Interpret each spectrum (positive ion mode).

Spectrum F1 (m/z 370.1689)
86.006 8 C3H4NS+
132.012 14 C4H6NO2S+
196.097 7 C10H14NO3+
209.117 17 C12H17O3+
237.112 17 C13H17O4+
238.180 18 C14H24NO2+
240.033 8 C10H10NO4S+
258.116 20 C12H20NO3S+
264.105 16 C14H18NO2S+
266.175 30 C15H24NO3+
268.099 5
269.138 6 C14H21O5+
306.152 44 C17H24NO2S+
310.111 56 C15H20NO4S+
324.163 65 C17H26NO3S+
325.200 7
352.158 100 C18H26NO4S+
370.169 52 precursor
Best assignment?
Likely formula C18H27NO5S ([M+H]+, ion C18H28NO5S+). Likely class: Carboxylic acids and derivatives. Estimated probability 0.97. RT 5.1 min.

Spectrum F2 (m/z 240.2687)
76.923 2
79.060 2
83.086 22 C6H11+
85.101 3 C6H13+
97.101 15 C7H13+
111.117 2 C8H15+
131.948 2
240.269 100 precursor
Identity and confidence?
Ion formula C16H34N+; adduct and structure open. Estimated probability 1.00. RT 5.1 min.

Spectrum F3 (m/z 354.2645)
103.075 5 C5H11O2+
109.101 6 C8H13+
119.085 5 C9H11+
136.112 14 C9H14N+
137.096 5 C9H13O+
154.123 6 C9H16NO+
164.107 5 C10H14NO+
165.091 19 C10H13O2+
178.123 11 C11H16NO+
182.118 98 C10H16NO2+
183.101 19 C10H15O3+
196.134 10 C11H18NO2+
200.128 100 C10H18NO3+
224.129 38 C12H18NO3+
242.139 43 C12H20NO4+
294.243 20 C18H32NO2+
312.253 88 C18H34NO3+
354.265 42 precursor
Which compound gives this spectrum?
Ion formula C20H36NO4+; adduct and structure open. Estimated probability 1.00. RT 5.2 min.

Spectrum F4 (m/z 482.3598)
86.097 100 C5H12N+
98.097 8 C6H12N+
112.112 17 C7H14N+
140.143 54 C9H18N+
144.102 13 C7H14NO2+
158.118 28 C8H16NO2+
181.159 38 C12H21O+
189.124 34 C8H17N2O3+
211.180 27 C12H23N2O+
239.175 24 C13H23N2O2+
257.186 35 C13H25N2O3+
266.248 59 C17H32NO+
284.258 31 C17H34NO2+
294.243 27 C18H32NO2+
312.253 33 C18H34NO3+
355.296 34 C20H39N2O3+
411.321 10 C23H43N2O4+
454.364 74 C25H48N3O4+
Which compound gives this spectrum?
Likely formula C26H47N3O5 ([M+H]+, ion C26H48N3O5+). Likely class: Peptidomimetics. Estimated probability 0.92. RT 5.3 min.

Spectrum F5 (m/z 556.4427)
77.109 4
80.904 4
89.060 36 C4H9O2+
101.096 7 C6H13O+
104.938 4
115.112 42 C7H15O+
117.091 38 C6H13O2+
122.950 5
133.086 16 C6H13O3+
173.154 100 C10H21O2+
177.111 4
231.196 10 C13H27O3+
309.205 4
312.289 10
371.227 5 C16H35O9+
447.348 9
What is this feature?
Likely formula C28H58O9 ([M+NH4]+, ion C28H62NO9+). Likely class: Organooxygen compounds. Estimated probability 0.97. RT 5.3 min.
Candidates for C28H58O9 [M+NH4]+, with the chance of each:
- 0.26 CCCCOCC(C)OCC(C)OCC(C)OCC(C)OCC(C)OCC(C)OCC(C)OCC(C)O
- 0.06 CCCCOC(C)COC(C)COC(C)COC(C)COC(C)COC(C)COC(C)COC(C)CO
- 0.68 other

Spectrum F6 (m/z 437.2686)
92.119 1
105.070 1
159.117 4
169.026 4
175.148 4 C13H19+
177.091 4 C11H13O2+
177.128 1
205.086 100 C12H13O3+
215.180 5 C16H23+
233.190 84 C16H25O+
384.903 1
437.268 24 precursor
What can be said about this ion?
Ion formula C28H37O4+; adduct and structure open. Estimated probability 0.91. RT 5.3 min.

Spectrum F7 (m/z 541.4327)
86.096 100 C5H12N+
112.112 16 C7H14N+
154.159 18 C10H20N+
158.117 27 C8H16NO2+
181.158 20 C12H21O+
203.139 46 C9H19N2O3+
225.196 17 C13H25N2O+
253.191 6 C14H25N2O2+
266.248 35 C17H32NO+
271.202 20 C14H27N2O3+
284.257 6
294.243 26 C18H32NO2+
312.253 27 C18H34NO3+
355.296 27 C20H39N2O3+
383.290 16 C21H39N2O4+
425.336 16 C24H45N2O4+
468.380 96 C26H50N3O4+
496.374 20 C27H50N3O5+
Best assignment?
Likely formula C29H53N3O5 ([M+NH4]+, ion C29H57N4O5+). Likely class: Peptidomimetics. Estimated probability 0.91. RT 5.3 min.

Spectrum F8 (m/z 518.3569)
206.806 3
268.937 3
293.850 3
316.105 3
334.236 13
357.078 4
401.311 6
447.320 19 C24H44N2NaO4+
518.358 100 precursor
What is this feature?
Likely formula C27H49N3O5 ([M+Na]+, ion C27H49N3NaO5+). Likely class: Peptidomimetics. Another ion of the same compound would help confirm this. Estimated probability 0.92. RT 5.3 min.

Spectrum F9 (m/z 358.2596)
84.045 19 C4H6NO+
100.039 23 C4H6NO2+
102.055 46 C4H8NO2+
126.055 4
154.050 16 C7H8NO3+
156.102 3
158.118 38 C8H16NO2+
172.061 100 C7H10NO4+
214.181 5 C12H24NO2+
218.139 22 C10H20NO4+
228.123 44 C11H18NO4+
246.134 11 C11H20NO5+
272.028 3
284.186 16 C15H26NO4+
288.909 3
330.265 6 C18H36NO4+
341.777 2
What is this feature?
Likely formula C19H35NO5 ([M+H]+, ion C19H36NO5+). Likely class: Carboxylic acids and derivatives. Estimated probability 0.91. RT 5.3 min.

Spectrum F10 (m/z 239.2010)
81.070 8 C6H9+
83.049 2
83.086 10 C6H11+
85.029 17 C4H5O2+
85.101 2
89.060 11
95.086 3
97.065 20 C6H9O+
97.101 2
99.044 91 C5H7O2+
101.096 27 C6H13O+
127.076 24 C7H11O2+
133.086 3
139.112 35 C9H15O+
155.107 7 C9H15O2+
167.143 17 C11H19O+
221.190 17 C15H25O+
239.201 100 precursor
What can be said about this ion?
Ion formula C15H27O2+; adduct and structure open. Estimated probability 1.00. RT 5.4 min.

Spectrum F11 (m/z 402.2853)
85.029 2
93.070 1
105.070 1
107.086 18 C8H11+
121.101 12 C9H13+
131.086 4 C10H11+
133.102 1
149.096 30 C10H13O+
167.107 65 C10H15O2+
177.091 8 C11H13O2+
195.102 21 C11H15O3+
213.112 100 C11H17O4+
283.263 14 C18H35O2+
What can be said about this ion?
Best ion formula, uncertain: C21H40NO6+. Estimated probability 0.66. RT 5.4 min.

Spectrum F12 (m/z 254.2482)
83.086 31 C6H11+
95.086 4
97.101 22 C7H13+
107.086 3
111.117 12 C8H15+
128.107 3
180.919 3
195.112 3
212.237 100 C14H30N+
219.210 3
254.248 85 precursor
What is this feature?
Ion formula C16H32NO+; adduct and structure open. Estimated probability 0.95. RT 5.4 min.

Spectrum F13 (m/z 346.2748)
81.070 22 C6H9+
93.070 19 C7H9+
95.049 94 C6H7O+
95.086 20 C7H11+
131.086 20 C10H11+
143.086 21 C11H11+
145.101 24 C11H13+
159.117 18 C12H15+
227.179 18 C17H23+
231.175 24 C16H23O+
271.206 20 C19H27O+
287.237 22 C20H31O+
288.233 26 C19H30NO+
293.228 25 C22H29+
311.237 31 C22H31O+
328.263 100 C22H34NO+
329.248 38 C22H33O2+
346.274 81 precursor
What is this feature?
Ion formula C22H36NO2+; adduct and structure open. Estimated probability 0.99. RT 5.5 min.

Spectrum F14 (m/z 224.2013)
80.050 12 C5H6N+
81.070 28 C6H9+
82.065 27 C5H8N+
95.086 34 C7H11+
108.081 17 C7H10N+
109.089 26
109.101 25 C8H13+
113.964 19
121.101 12 C9H13+
122.096 100 C8H12N+
123.104 12
136.112 15 C9H14N+
141.959 23
159.969 18
164.144 11 C11H18N+
178.159 18 C12H20N+
207.198 46
224.201 81 precursor
Annotation?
Likely formula C14H25NO ([M+H]+, ion C14H26NO+). Estimated probability 0.94. RT 5.5 min.

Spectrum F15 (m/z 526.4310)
89.060 100
133.086 84
177.112 21
179.795 6
327.201 53 C14H31O8+
340.813 6
Identity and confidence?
Likely formula C27H56O8 ([M+NH4]+, ion C27H60NO8+). Likely class: Organooxygen compounds. Estimated probability 0.98. RT 5.5 min.
Candidates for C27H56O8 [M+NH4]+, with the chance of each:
- 0.19 CCCCCCCCCCCCCOCCOCCOCCOCCOCCOCCOCCO
- 0.10 CCCCCCCCCCCC(C)OCCOCCOCCOCCOCCOCCOCCO (in silico)
- 0.71 other

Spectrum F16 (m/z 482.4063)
77.897 3
89.060 100
96.859 3
119.125 3
127.882 3
133.086 65
177.112 17
198.813 3
237.185 8 C15H25O2+
239.149 3
283.175 57 C12H27O7+
310.762 3
443.867 3
465.376 5
Annotation?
Likely formula C25H52O7 ([M+NH4]+, ion C25H56NO7+). Likely class: Organooxygen compounds. Estimated probability 0.92. RT 5.6 min.
Candidates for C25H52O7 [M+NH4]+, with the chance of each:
- 0.28 CCCCCCCCCCCCCOCCOCCOCCOCCOCCOCCO
- 0.06 CCCCCCCCCCCC(C)OCCOCCOCCOCCOCCOCCO (in silico)
- 0.66 other

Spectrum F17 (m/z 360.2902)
95.049 100 C6H7O+
95.086 12 C7H11+
107.086 8 C8H11+
109.101 6 C8H13+
110.060 8 C6H8NO+
114.966 5
119.085 6 C9H11+
121.102 5 C9H13+
144.859 5
145.102 5 C11H13+
256.871 6
273.220 6 C19H29O+
325.255 5
342.280 30 C23H36NO+
343.264 6 C23H35O2+
360.292 19 precursor
Best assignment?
Ion formula C23H38NO2+; adduct and structure open. Estimated probability 0.98. RT 5.6 min.

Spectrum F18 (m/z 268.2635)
81.070 21 C6H9+
83.086 50 C6H11+
95.085 25 C7H11+
97.101 57 C7H13+
100.076 16 C5H10NO+
107.086 16 C8H11+
109.101 20 C8H13+
111.081 14 C7H11O+
111.117 17 C8H15+
114.091 21 C6H12NO+
121.101 20 C9H13+
125.096 14 C8H13O+
135.117 21 C10H15+
149.132 24
177.164 14
233.226 57 C17H29+
251.238 44 C17H31O+
268.263 100 precursor
Which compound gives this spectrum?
Ion formula C17H34NO+; adduct and structure open. Likely class: Fatty Acyls. Estimated probability 1.00. RT 5.6 min.

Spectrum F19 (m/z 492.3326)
87.044 21 C4H7O2+
131.086 4
141.091 2
143.085 1
159.117 3
173.133 100 C13H17+
185.133 7 C14H17+
225.164 1
255.211 21 C19H27+
265.196 2
327.232 40 C22H31O2+
What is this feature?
Ion formula C28H46NO6+; adduct and structure open. Likely class: Prenol lipids. Estimated probability 0.98. RT 5.6 min.

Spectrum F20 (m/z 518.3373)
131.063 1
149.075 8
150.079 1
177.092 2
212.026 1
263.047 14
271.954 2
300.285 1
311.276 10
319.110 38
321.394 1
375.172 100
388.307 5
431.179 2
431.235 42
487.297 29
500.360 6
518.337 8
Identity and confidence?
Unknown. RT 5.7 min.

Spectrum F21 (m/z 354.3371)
81.070 85 C6H9+
83.086 85 C6H11+
85.101 17 C6H13+
95.086 73 C7H11+
97.101 100 C7H13+
107.085 18 C8H11+
109.101 50 C8H13+
111.117 47 C8H15+
119.085 17
121.101 33 C9H13+
123.117 27 C9H15+
133.101 26
135.117 22 C10H15+
137.132 20
147.117 20
175.148 21
301.288 24
319.299 54 C22H39O+
Annotation?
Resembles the [M+H]+ spectrum of a known compound (NCCCCCCCCCCCCCCCC(=O)C1CCCCC1, m/z 338.3417); the precursor differs by +O. That gives C22H43NO2 ([M+H]+). Treat the relationship as a lead only. RT 5.7 min.

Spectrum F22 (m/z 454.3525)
83.086 2
89.060 2
95.086 1
97.101 1
107.085 2
109.101 4 C8H13+
123.117 1
125.133 5 C9H17+
133.086 6
133.101 1
135.117 18 C10H15+
149.133 4 C11H17+
163.149 6 C12H19+
177.164 38 C13H21+
189.164 13 C14H21+
203.180 4
259.242 100 C19H31+
331.264 9
What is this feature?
Likely formula C26H44O5 ([M+NH4]+, ion C26H48NO5+). Likely class: Prenol lipids. Estimated probability 0.96. RT 5.7 min.
Candidates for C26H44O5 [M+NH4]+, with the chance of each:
- 0.12 CC(C)C1=CC2CCC3C(C)(C(=O)OCCOCCOCCO)CCCC3(C)C2CC1 (in silico)
- 0.88 other

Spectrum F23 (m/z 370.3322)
86.060 3 C4H8NO+
86.097 96 C5H12N+
95.086 3 C7H11+
100.076 100 C5H10NO+
109.101 2 C8H13+
115.075 23 C6H11O2+
123.117 1 C9H15+
132.102 89 C6H14NO2+
324.326 1 C21H42NO+
370.331 7 precursor
Which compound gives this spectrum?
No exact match. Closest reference: 3-hydroxytetradecanoyl leucine, CCCCCCCCCCCC(O)CC(=O)NC(CC(C)C)C(=O)O ([M+H-H2O]+ 340.2846), shifted by +30.0470 (+C2H6). That gives C22H44NO3+. The scaffold is a hypothesis. RT 5.7 min.

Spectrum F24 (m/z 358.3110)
97.102 5 C7H13+
105.070 100 C8H9+
119.922 4
122.096 65 C8H12N+
148.075 4
310.266 4
358.310 75 precursor
Annotation?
Likely formula C24H39NO ([M+H]+, ion C24H40NO+). Estimated probability 0.97. RT 5.8 min.

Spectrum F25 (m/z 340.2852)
81.070 26 C6H9+
83.086 4 C6H11+
84.045 4
93.070 3
95.086 7 C7H11+
107.086 3
109.101 3
121.101 2
123.117 8 C9H15+
140.143 87 C9H18N+
168.175 2
198.149 2
208.170 38 C13H22NO+
226.180 100 C13H24NO2+
304.264 3
305.248 4 C20H33O2+
322.274 9 C20H36NO2+
340.285 74 precursor
Identity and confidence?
Ion formula C20H38NO3+; adduct and structure open. Estimated probability 1.00. RT 5.8 min.

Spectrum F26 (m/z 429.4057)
81.070 3
83.086 4 C6H11+
95.086 3
97.094 2
97.101 5 C7H13+
100.076 3
107.086 4 C8H11+
111.117 3
195.915 3
238.991 3
303.305 15 C22H39+
321.315 17 C22H41O+
338.342 100 C22H44NO+
What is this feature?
Ion formula C25H53N2O3+; adduct and structure open. Estimated probability 0.97. RT 5.8 min.

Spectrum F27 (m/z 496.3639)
87.044 9 C4H7O2+
97.101 2
107.086 2
109.101 3
123.117 2
125.132 3
135.117 18 C10H15+
149.133 4
163.148 8 C12H19+
177.164 54 C13H21+
189.164 20 C14H21+
203.179 3
259.242 100 C19H31+
331.263 29 C22H35O2+
Identity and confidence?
Ion formula C28H50NO6+; adduct and structure open. Likely class: Prenol lipids. Estimated probability 0.99. RT 5.8 min.

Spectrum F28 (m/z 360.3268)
77.916 1
79.054 1
81.070 2
85.101 2
95.086 4 C7H11+
105.070 100 C8H9+
122.096 63 C8H12N+
177.880 1
202.179 1
254.818 1
327.986 1
351.792 1
356.373 1
357.337 1
360.326 77 precursor
Which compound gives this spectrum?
Likely formula C24H41NO ([M+H]+, ion C24H42NO+). Likely class: Fatty Acyls. Estimated probability 1.00. RT 5.9 min.
Candidates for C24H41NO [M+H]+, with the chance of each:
- 0.30 C16 0 N-Acyl 2-phenylethylamine, CCCCCCCCCCCCCCCC(=O)NCCc1ccccc1
- 0.70 other

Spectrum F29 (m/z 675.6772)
81.070 16 C6H9+
83.086 26 C6H11+
95.086 16 C7H11+
97.101 26 C7H13+
109.101 10 C8H13+
111.080 7 C7H11O+
111.117 15 C8H15+
114.091 8 C6H12NO+
121.101 12 C9H13+
123.117 7 C9H15+
125.133 6 C9H17+
128.107 7 C7H14NO+
135.117 13 C10H15+
149.132 12 C11H17+
163.148 9 C12H19+
303.304 19 C22H39+
321.315 35 C22H41O+
338.342 100 C22H44NO+
Identity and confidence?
Ion formula C44H87N2O2+; adduct and structure open. Likely class: Fatty Acyls. Estimated probability 0.99. RT 6.2 min.

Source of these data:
Listed for the study as a whole: Pseudomonas, Bacillus
Mass spectrometer: Q Exactive
Study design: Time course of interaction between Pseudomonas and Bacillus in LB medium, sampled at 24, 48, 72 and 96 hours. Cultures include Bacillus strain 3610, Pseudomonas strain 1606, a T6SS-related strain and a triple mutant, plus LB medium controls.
Sample: strain: 1606; time: 72 hours
Dataset: Pseud Bac timecourse
MassIVE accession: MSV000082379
